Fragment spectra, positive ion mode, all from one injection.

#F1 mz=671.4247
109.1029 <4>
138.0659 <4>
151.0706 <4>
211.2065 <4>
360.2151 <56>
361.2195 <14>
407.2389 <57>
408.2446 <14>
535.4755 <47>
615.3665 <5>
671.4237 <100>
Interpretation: Best formula C35H61FN6OS as [M+K]+; not identified further. Observed at 6.3 min.
Peaks:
  138.0659 = C6H8N3O+
  151.0706 = C5H12FN2S+
  211.2065 = C14H27O+
  535.4755 = C32H60FN4O+
  615.3665 = C31H53FKN6OS+ (C4H8 lost)
  671.4237 = precursor

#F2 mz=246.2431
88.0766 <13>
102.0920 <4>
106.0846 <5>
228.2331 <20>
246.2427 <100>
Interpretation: The ion is C14H32NO2+. (p = 0.99). Observed at 3.7 min.
Peaks:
  228.2331 = C14H30NO+ (H2O lost)
  246.2427 = precursor

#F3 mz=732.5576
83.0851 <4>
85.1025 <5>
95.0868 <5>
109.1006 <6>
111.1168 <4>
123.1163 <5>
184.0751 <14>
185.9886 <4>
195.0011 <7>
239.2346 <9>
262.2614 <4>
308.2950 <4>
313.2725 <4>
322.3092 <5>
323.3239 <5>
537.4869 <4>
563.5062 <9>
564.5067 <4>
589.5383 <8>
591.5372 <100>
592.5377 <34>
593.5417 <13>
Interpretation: The ion is C40H79NO8P+. Class: Glycerophospholipids. (p = 1.00). Observed at 7.0 min.
Peaks:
  83.0851 = C6H11+
  85.1025 = C6H13+
  95.0868 = C7H11+
  109.1006 = C8H13+
  123.1163 = C9H15+
  308.2950 = C20H38NO+
  537.4869 = C34H65O4+
  563.5062 = C36H67O4+
  591.5372 = C38H71O4+

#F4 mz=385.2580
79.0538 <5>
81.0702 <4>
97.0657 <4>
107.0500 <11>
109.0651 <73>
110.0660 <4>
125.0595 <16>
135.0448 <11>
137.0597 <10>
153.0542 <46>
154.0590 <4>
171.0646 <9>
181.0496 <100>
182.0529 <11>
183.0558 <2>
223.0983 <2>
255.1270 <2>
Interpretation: Likely formula C21H36O6 ([M+H]+, ion C21H37O6+). (p = 0.96). Observed at 6.0 min.
Peaks:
  79.0538 = C6H7+
  107.0500 = C7H7O+
  109.0651 = C7H9O+
  125.0595 = C7H9O2+
  135.0448 = C8H7O2+
  137.0597 = C8H9O2+
  153.0542 = C8H9O3+
  181.0496 = C9H9O4+
Ranked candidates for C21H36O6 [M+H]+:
  22% tributyl cyclohexane-1,2,3-tricarboxylate, CCCCOC(=O)C1CCCC(C(=O)OCCCC)C1C(=O)OCCCC
  15% tributyl cyclohexane-1,2,4-tricarboxylate, CCCCOC(=O)C1CCC(C(=O)OCCCC)C(C(=O)OCCCC)C1
  9% tris(2-methylpropyl) cyclohexane-1,2,3-tricarboxylate, CC(C)COC(=O)C1CCCC(C(=O)OCC(C)C)C1C(=O)OCC(C)C
  6% tributyl cyclohexane-1,3,5-tricarboxylate, CCCCOC(=O)C1CC(C(=O)OCCCC)CC(C(=O)OCCCC)C1
  6% tris(2-methylpropyl) cyclohexane-1,2,4-tricarboxylate, CC(C)COC(=O)C1CCC(C(=O)OCC(C)C)C(C(=O)OCC(C)C)C1
  42% something else

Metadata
Acquired on: impact HD
This injection: run type: blank
Study: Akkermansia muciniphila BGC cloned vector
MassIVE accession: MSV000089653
